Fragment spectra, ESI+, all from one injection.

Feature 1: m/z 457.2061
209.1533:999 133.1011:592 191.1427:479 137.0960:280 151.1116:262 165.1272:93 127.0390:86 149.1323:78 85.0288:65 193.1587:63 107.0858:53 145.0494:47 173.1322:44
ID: Composition C22H33O10+; not identified further. Class: Fatty Acyls. Retention time: 301 s.
Assigned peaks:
85.0288: C4H5O2+
107.0858: C8H11+
127.0390: C6H7O3+
133.1011: C10H13+
137.0960: C9H13O+
145.0494: C6H9O4+
149.1323: C11H17+
151.1116: C10H15O+
165.1272: C11H17O+
173.1322: C13H17+
191.1427: C13H19O+
193.1587: C13H21O+
209.1533: C13H21O2+

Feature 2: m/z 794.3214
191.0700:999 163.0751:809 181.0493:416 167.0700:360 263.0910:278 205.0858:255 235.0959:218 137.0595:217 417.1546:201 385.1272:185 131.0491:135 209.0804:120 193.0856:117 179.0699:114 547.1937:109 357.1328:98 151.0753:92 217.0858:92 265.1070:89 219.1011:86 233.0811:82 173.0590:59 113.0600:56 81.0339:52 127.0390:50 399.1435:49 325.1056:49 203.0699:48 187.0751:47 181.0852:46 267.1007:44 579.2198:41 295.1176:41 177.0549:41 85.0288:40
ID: C38H52NO17+; most likely C38H48O17 as [M+NH4]+. No structure assigned. Class: Lignan glycosides. Retention time: 303 s.
Assigned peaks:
81.0339: C5H5O+
85.0288: C4H5O2+
113.0600: C6H9O2+
127.0390: C6H7O3+
131.0491: C9H7O+
137.0595: C8H9O2+
151.0753: C9H11O2+
163.0751: C10H11O2+
167.0700: C9H11O3+
173.0590: C11H9O2+
177.0549: C10H9O3+
179.0699: C10H11O3+
181.0493: C9H9O4+
181.0852: C10H13O3+
187.0751: C12H11O2+
191.0700: C11H11O3+
193.0856: C11H13O3+
203.0699: C12H11O3+
205.0858: C12H13O3+
209.0804: C11H13O4+
217.0858: C13H13O3+
219.1011: C13H15O3+
233.0811: C13H13O4+
235.0959: C13H15O4+
263.0910: C14H15O5+
265.1070: C14H17O5+
267.1007: C17H15O3+
295.1176: C15H19O6+
357.1328: C20H21O6+
385.1272: C21H21O7+
399.1435: C22H23O7+
417.1546: C22H25O8+

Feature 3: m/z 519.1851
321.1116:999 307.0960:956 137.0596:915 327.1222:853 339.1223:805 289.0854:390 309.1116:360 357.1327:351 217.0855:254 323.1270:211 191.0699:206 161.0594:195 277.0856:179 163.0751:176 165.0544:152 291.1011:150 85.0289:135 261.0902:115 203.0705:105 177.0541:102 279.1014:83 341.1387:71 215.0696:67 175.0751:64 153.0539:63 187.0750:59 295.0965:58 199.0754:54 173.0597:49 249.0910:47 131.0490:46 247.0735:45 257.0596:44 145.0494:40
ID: Composition C26H31O11+; not identified further. Retention time: 305 s.
Assigned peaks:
85.0289: C4H5O2+
131.0490: C9H7O+
137.0596: C8H9O2+
145.0494: C6H9O4+
153.0539: C8H9O3+
161.0594: C10H9O2+
163.0751: C10H11O2+
165.0544: C9H9O3+
173.0597: C11H9O2+
175.0751: C11H11O2+
177.0541: C10H9O3+
187.0750: C12H11O2+
191.0699: C11H11O3+
199.0754: C13H11O2+
203.0705: C12H11O3+
215.0696: C13H11O3+
217.0855: C13H13O3+
249.0910: C17H13O2+
261.0902: C18H13O2+
277.0856: C18H13O3+
279.1014: C18H15O3+
291.1011: C19H15O3+
295.0965: C18H15O4+
307.0960: C19H15O4+
309.1116: C19H17O4+
321.1116: C20H17O4+
323.1270: C20H19O4+
327.1222: C19H19O5+
339.1223: C20H19O5+
341.1387: C20H21O5+
357.1327: C20H21O6+

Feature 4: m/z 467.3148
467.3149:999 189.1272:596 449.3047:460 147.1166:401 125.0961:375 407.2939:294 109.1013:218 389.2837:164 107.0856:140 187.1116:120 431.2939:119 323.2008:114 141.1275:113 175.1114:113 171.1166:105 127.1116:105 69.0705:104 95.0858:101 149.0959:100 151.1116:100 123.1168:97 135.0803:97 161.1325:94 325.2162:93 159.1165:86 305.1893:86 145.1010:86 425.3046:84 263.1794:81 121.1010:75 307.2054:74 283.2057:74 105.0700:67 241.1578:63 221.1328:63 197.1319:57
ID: Composition C30H43O4+; not identified further. Retention time: 308 s.
Assigned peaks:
69.0705: C5H9+
95.0858: C7H11+
105.0700: C8H9+
107.0856: C8H11+
109.1013: C8H13+
121.1010: C9H13+
123.1168: C9H15+
125.0961: C8H13O+
127.1116: C8H15O+
135.0803: C9H11O+
141.1275: C9H17O+
145.1010: C11H13+
147.1166: C11H15+
149.0959: C10H13O+
151.1116: C10H15O+
159.1165: C12H15+
161.1325: C12H17+
171.1166: C13H15+
175.1114: C12H15O+
187.1116: C13H15O+
189.1272: C13H17O+
197.1319: C15H17+
221.1328: C17H17+
241.1578: C17H21O+
263.1794: C20H23+
283.2057: C20H27O+
305.1893: C22H25O+
307.2054: C22H27O+
323.2008: C22H27O2+
325.2162: C22H29O2+
389.2837: C28H37O+ loss of C2H6O3
407.2939: C28H39O2+ loss of C2H4O2
425.3046: C28H41O3+ loss of C2H2O
431.2939: C30H39O2+ loss of 2 H2O
449.3047: C30H41O3+ loss of H2O
467.3149: C30H43O4+ precursor

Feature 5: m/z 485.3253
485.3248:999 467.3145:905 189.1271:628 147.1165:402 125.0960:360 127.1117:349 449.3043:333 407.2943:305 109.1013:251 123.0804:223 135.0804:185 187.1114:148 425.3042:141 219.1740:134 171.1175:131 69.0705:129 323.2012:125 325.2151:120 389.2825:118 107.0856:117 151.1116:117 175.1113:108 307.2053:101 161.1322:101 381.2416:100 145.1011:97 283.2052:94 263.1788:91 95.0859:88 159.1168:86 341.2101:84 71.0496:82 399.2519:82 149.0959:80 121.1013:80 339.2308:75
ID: Composition C30H45O5+; not identified further. Class: Steroids and steroid derivatives. Retention time: 308 s.
Assigned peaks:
69.0705: C5H9+
71.0496: C4H7O+
95.0859: C7H11+
107.0856: C8H11+
109.1013: C8H13+
121.1013: C9H13+
123.0804: C8H11O+
125.0960: C8H13O+
127.1117: C8H15O+
135.0804: C9H11O+
145.1011: C11H13+
147.1165: C11H15+
149.0959: C10H13O+
151.1116: C10H15O+
159.1168: C12H15+
161.1322: C12H17+
171.1175: C13H15+
175.1113: C12H15O+
187.1114: C13H15O+
189.1271: C13H17O+
219.1740: C15H23O+
263.1788: C20H23+
283.2052: C20H27O+
307.2053: C22H27O+
323.2012: C22H27O2+
325.2151: C22H29O2+
339.2308: C23H31O2+
341.2101: C22H29O3+
381.2416: C25H33O3+
389.2825: C28H37O+ loss of C2H8O4
399.2519: C25H35O4+ loss of C5H10O
407.2943: C28H39O2+ loss of C2H6O3
425.3042: C28H41O3+ loss of C2H4O2
449.3043: C30H41O3+ loss of 2 H2O
467.3145: C30H43O4+ loss of H2O
485.3248: C30H45O5+ precursor

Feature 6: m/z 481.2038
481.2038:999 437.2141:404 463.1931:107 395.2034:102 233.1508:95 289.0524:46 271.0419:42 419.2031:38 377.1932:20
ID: C22H34NaO10+; most likely C22H34O10 as [M+Na]+. No structure assigned. Retention time: 311 s.
Chance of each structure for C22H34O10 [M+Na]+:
CC1=CC(=O)CC(C)(C)C1CCC(C)OC1OC(COC(=O)CC(=O)O)C(O)C(O)C1O, p=0.29
something else, p=0.71
Assigned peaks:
233.1508: C13H22NaO2+
271.0419: C9H12NaO8+
289.0524: C9H14NaO9+
377.1932: C19H30NaO6+
395.2034: C19H32NaO7+ loss of C3H2O3
419.2031: C21H32NaO7+ loss of CH2O3
437.2141: C21H34NaO8+ loss of CO2
463.1931: C22H32NaO9+ loss of H2O
481.2038: C22H34NaO10+ precursor

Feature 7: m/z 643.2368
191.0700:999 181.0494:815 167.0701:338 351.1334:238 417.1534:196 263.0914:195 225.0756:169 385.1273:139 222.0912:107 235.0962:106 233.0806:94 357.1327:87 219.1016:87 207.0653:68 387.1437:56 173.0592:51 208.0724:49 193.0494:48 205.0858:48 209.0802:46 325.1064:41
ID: Putatively HDPP-syringaresinol (C33H38O13, [M+H]+): Oc1c(OC)cc(C2OCC3C(c4cc(OC)c(OC(CO)C(=O)c5cc(OC)c(O)c(OC)c5)c(OC)c4)OCC23)cc1OC. Retention time: 314 s.
Assigned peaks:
167.0701: C9H11O3+
173.0592: C11H9O2+
181.0494: C9H9O4+ (*C(=O)c1cc(OC)c(O)c(OC)c1)
191.0700: C11H11O3+
193.0494: C10H9O4+
205.0858: C12H13O3+
207.0653: C11H11O4+
209.0802: C11H13O4+
219.1016: C13H15O3+
225.0756: C11H13O5+ (*C(CO)C(=O)c1cc(OC)c(O)c(OC)c1)
233.0806: C13H13O4+
235.0962: C13H15O4+
263.0914: C14H15O5+
325.1064: C19H17O5+
357.1327: C20H21O6+
385.1273: C21H21O7+
417.1534: C22H25O8+

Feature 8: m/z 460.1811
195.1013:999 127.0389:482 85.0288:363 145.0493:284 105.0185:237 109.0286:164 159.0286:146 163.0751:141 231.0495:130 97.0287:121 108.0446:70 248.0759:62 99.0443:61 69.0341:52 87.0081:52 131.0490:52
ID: C20H30NO11+; most likely C20H26O11 as [M+NH4]+. No structure assigned. Retention time: 324 s.
Chance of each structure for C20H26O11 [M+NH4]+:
C=CCc1cc(OC)c(OC2OC(COC(=O)CC(=O)O)C(O)C(O)C2O)c(OC)c1 (in silico), p=0.11
something else, p=0.89
Assigned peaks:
69.0341: C4H5O+
85.0288: C4H5O2+
87.0081: C3H3O3+
97.0287: C5H5O2+
99.0443: C5H7O2+
105.0185: C3H5O4+
109.0286: C6H5O2+
127.0389: C6H7O3+
131.0490: C9H7O+
145.0493: C6H9O4+
159.0286: C6H7O5+
163.0751: C10H11O2+
195.1013: C11H15O3+
231.0495: C9H11O7+
248.0759: C9H14NO7+

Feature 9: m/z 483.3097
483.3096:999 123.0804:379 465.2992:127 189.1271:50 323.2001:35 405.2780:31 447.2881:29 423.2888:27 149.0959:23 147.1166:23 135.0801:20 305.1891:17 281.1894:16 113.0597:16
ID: Composition C30H43O5+; not identified further. Class: Steroids and steroid derivatives. Retention time: 329 s.
Assigned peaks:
113.0597: C6H9O2+
123.0804: C8H11O+
135.0801: C9H11O+
147.1166: C11H15+
149.0959: C10H13O+
189.1271: C13H17O+
281.1894: C20H25O+
305.1891: C22H25O+
323.2001: C22H27O2+
405.2780: C28H37O2+ loss of C2H6O3
423.2888: C28H39O3+ loss of C2H4O2
447.2881: C30H39O3+ loss of 2 H2O
465.2992: C30H41O4+ loss of H2O
483.3096: C30H43O5+ precursor

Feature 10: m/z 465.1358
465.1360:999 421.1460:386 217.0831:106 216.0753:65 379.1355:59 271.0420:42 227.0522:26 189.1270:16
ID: C20H26NaO11+; most likely C20H26O11 as [M+Na]+. No structure assigned. Retention time: 330 s.
Chance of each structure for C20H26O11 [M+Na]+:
CC=Cc1cc(OC)c(OC2OC(COC(=O)CC(=O)O)C(O)C(O)C2O)c(OC)c1 (in silico), p=0.18
something else, p=0.82
Assigned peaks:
189.1270: C13H17O+
216.0753: C11H13NaO3+•
217.0831: C11H14NaO3+
227.0522: C8H12NaO6+
271.0420: C9H12NaO8+
379.1355: C17H24NaO8+ loss of C3H2O3
421.1460: C19H26NaO9+ loss of CO2
465.1360: C20H26NaO11+ precursor

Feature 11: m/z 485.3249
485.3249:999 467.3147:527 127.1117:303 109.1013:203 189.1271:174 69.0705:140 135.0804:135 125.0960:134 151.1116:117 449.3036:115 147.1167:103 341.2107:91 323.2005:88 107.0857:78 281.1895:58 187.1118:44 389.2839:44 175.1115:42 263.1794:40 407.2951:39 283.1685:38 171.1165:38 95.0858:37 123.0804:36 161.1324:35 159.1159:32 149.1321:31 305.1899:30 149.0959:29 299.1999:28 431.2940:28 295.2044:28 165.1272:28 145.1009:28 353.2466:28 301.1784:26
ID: Composition C30H45O5+; not identified further. Class: Steroids and steroid derivatives. Retention time: 330 s.
Assigned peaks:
69.0705: C5H9+
95.0858: C7H11+
107.0857: C8H11+
109.1013: C8H13+
123.0804: C8H11O+
125.0960: C8H13O+
127.1117: C8H15O+
135.0804: C9H11O+
145.1009: C11H13+
147.1167: C11H15+
149.0959: C10H13O+
149.1321: C11H17+
151.1116: C10H15O+
161.1324: C12H17+
165.1272: C11H17O+
171.1165: C13H15+
175.1115: C12H15O+
187.1118: C13H15O+
189.1271: C13H17O+
263.1794: C20H23+
281.1895: C20H25O+
283.1685: C19H23O2+
295.2044: C21H27O+
299.1999: C20H27O2+
323.2005: C22H27O2+
341.2107: C22H29O3+
353.2466: C24H33O2+
389.2839: C28H37O+ loss of C2H8O4
407.2951: C28H39O2+ loss of C2H6O3
431.2940: C30H39O2+ loss of 3 H2O
449.3036: C30H41O3+ loss of 2 H2O
467.3147: C30H43O4+ loss of H2O
485.3249: C30H45O5+ precursor

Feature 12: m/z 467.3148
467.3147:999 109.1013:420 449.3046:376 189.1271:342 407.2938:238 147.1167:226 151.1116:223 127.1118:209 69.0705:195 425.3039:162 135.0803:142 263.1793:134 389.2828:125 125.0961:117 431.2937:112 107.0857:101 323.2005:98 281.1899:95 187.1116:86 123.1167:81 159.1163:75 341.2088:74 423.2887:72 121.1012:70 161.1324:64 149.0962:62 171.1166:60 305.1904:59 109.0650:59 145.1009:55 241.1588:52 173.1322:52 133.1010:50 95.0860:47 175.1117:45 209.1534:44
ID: Composition C30H43O4+; not identified further. Class: Steroids and steroid derivatives. May be an in-source fragment of scan 11. Retention time: 331 s.
Assigned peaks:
69.0705: C5H9+
95.0860: C7H11+
107.0857: C8H11+
109.0650: C7H9O+
109.1013: C8H13+
121.1012: C9H13+
123.1167: C9H15+
125.0961: C8H13O+
127.1118: C8H15O+
133.1010: C10H13+
135.0803: C9H11O+
145.1009: C11H13+
147.1167: C11H15+
149.0962: C10H13O+
151.1116: C10H15O+
159.1163: C12H15+
161.1324: C12H17+
171.1166: C13H15+
173.1322: C13H17+
175.1117: C12H15O+
187.1116: C13H15O+
189.1271: C13H17O+
209.1534: C13H21O2+
241.1588: C17H21O+
263.1793: C20H23+
281.1899: C20H25O+
305.1904: C22H25O+
323.2005: C22H27O2+
389.2828: C28H37O+ loss of C2H6O3
407.2938: C28H39O2+ loss of C2H4O2
423.2887: C28H39O3+ loss of C2H4O
425.3039: C28H41O3+ loss of C2H2O
431.2937: C30H39O2+ loss of 2 H2O
449.3046: C30H41O3+ loss of H2O
467.3147: C30H43O4+ precursor

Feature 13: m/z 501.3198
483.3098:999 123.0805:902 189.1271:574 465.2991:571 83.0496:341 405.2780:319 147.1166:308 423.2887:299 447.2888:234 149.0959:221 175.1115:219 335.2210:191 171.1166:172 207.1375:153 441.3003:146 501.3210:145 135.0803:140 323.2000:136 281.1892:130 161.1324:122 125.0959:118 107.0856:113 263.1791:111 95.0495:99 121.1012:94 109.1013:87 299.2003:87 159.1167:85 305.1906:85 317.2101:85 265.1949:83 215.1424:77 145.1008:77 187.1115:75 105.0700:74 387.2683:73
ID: C30H45O6+; most likely C30H44O6 as [M+H]+. No structure assigned. Class: Steroids and steroid derivatives. Retention time: 347 s.
Assigned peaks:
83.0496: C5H7O+
95.0495: C6H7O+
105.0700: C8H9+
107.0856: C8H11+
109.1013: C8H13+
121.1012: C9H13+
123.0805: C8H11O+
125.0959: C8H13O+
135.0803: C9H11O+
145.1008: C11H13+
147.1166: C11H15+
149.0959: C10H13O+
159.1167: C12H15+
161.1324: C12H17+
171.1166: C13H15+
175.1115: C12H15O+
187.1115: C13H15O+
189.1271: C13H17O+
207.1375: C13H19O2+
215.1424: C15H19O+
263.1791: C20H23+
265.1949: C20H25+
281.1892: C20H25O+
299.2003: C20H27O2+
317.2101: C20H29O3+
323.2000: C22H27O2+
335.2210: C20H31O4+
387.2683: C28H35O+
405.2780: C28H37O2+ loss of C2H8O4
423.2887: C28H39O3+ loss of C2H6O3
441.3003: C28H41O4+ loss of C2H4O2
447.2888: C30H39O3+ loss of 3 H2O
465.2991: C30H41O4+ loss of 2 H2O
483.3098: C30H43O5+ loss of H2O
501.3210: C30H45O6+ precursor

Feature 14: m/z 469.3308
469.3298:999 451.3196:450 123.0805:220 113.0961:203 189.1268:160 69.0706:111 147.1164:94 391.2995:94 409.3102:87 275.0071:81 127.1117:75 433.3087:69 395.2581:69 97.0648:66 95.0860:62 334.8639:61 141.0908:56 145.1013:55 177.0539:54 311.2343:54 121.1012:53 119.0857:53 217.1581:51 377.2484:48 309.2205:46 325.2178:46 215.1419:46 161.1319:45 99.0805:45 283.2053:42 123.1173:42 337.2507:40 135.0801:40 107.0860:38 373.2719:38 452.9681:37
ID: Composition C30H45O4+; not identified further. Retention time: 350 s.
Chance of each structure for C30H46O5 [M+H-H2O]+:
CC1(C)CCC(=O)C(C)(C2C(O)CC3(C)C4CC=C5C(CCC(O)C5(C)C)C4(C)C(=O)CC23C)O1, p=0.06
CC(C)(O)CCC(=O)C(C)(O)C1CCC2(C)C3CC=C4C(CCC(=O)C4(C)C)C3(C)C(=O)CC12C (in silico), p=0.05
something else, p=0.89
Assigned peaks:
69.0706: C5H9+
95.0860: C7H11+
97.0648: C6H9O+
99.0805: C6H11O+
107.0860: C8H11+
113.0961: C7H13O+
119.0857: C9H11+
121.1012: C9H13+
123.0805: C8H11O+
123.1173: C9H15+
127.1117: C8H15O+
135.0801: C9H11O+
141.0908: C8H13O2+
145.1013: C11H13+
147.1164: C11H15+
161.1319: C12H17+
177.0539: C10H9O3+
189.1268: C13H17O+
217.1581: C15H21O+
283.2053: C20H27O+
309.2205: C22H29O+
325.2178: C22H29O2+
391.2995: C28H39O+ loss of C2H6O3
395.2581: C26H35O3+ loss of C4H10O
409.3102: C28H41O2+ loss of C2H4O2
433.3087: C30H41O2+ loss of 2 H2O
451.3196: C30H43O3+ loss of H2O
469.3298: C30H45O4+ precursor

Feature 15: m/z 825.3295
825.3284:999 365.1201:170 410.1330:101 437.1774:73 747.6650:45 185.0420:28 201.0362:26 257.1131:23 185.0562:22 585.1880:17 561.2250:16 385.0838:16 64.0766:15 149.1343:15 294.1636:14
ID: No annotation. Retention time: 376 s.

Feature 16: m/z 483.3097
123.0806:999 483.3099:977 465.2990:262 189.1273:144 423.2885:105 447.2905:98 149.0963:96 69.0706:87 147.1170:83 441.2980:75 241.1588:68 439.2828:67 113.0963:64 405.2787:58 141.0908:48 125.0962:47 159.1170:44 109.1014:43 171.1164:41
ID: Composition C30H43O5+; not identified further. Retention time: 378 s.
Chance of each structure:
Cucurbitacin R, CC(C)(O)CCC(=O)C(C)(O)C1C(O)CC2(C)C3CC=C4C(CC(O)C(=O)C4(C)C)C3(C)C(=O)CC12C as [M+H-2H2O]+, p=0.26
CC(=CC1CC(C)(O)C2C(CC3(C)C4CC=C5C(CC(O)C(=O)C5(C)C)C4(C)C(=O)CC23C)O1)CO as [M+H-H2O]+, p=0.03
something else, p=0.71
Assigned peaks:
69.0706: C5H9+
109.1014: C8H13+
113.0963: C7H13O+
123.0806: C8H11O+
125.0962: C8H13O+
141.0908: C8H13O2+
147.1170: C11H15+
149.0963: C10H13O+
159.1170: C12H15+
171.1164: C13H15+
189.1273: C13H17O+
241.1588: C17H21O+
405.2787: C28H37O2+ loss of C2H6O3
423.2885: C28H39O3+ loss of C2H4O2
439.2828: C28H39O4+ loss of C2H4O
441.2980: C28H41O4+ loss of C2H2O
447.2905: C30H39O3+ loss of 2 H2O
465.2990: C30H41O4+ loss of H2O
483.3099: C30H43O5+ precursor

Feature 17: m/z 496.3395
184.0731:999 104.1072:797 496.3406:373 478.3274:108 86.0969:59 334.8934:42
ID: Level 3: LPC 16:0 | C24H50NO7P | [M+H]+. The spectrum gives chain length, not branching or attachment site. Retention time: 385 s.
Assigned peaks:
86.0969: C5H12N+
104.1072: C5H14NO+
184.0731: C5H15NO4P+
478.3274: C24H49NO6P+ loss of H2O
496.3406: C24H51NO7P+ precursor

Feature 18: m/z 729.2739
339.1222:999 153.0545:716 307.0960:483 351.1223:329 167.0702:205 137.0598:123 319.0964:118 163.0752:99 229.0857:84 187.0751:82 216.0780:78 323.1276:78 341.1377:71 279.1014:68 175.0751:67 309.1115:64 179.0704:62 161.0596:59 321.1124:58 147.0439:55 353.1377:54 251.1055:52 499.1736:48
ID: Composition C37H45O15+; not identified further. Retention time: 404 s.
Assigned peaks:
137.0598: C8H9O2+
147.0439: C9H7O2+
153.0545: C8H9O3+
161.0596: C10H9O2+
163.0752: C10H11O2+
167.0702: C9H11O3+
175.0751: C11H11O2+
179.0704: C10H11O3+
187.0751: C12H11O2+
229.0857: C14H13O3+
279.1014: C18H15O3+
307.0960: C19H15O4+
309.1115: C19H17O4+
319.0964: C20H15O4+
321.1124: C20H17O4+
323.1276: C20H19O4+
339.1222: C20H19O5+
341.1377: C20H21O5+
351.1223: C21H19O5+
353.1377: C21H21O5+

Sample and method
Source: Veronicastrum virginicum
Mass spectrometer: Orbitrap Fusion
Run details: material: stem; setting: botanical garden, adult live plants
Title: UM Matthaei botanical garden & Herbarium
Tags: Plant peptides
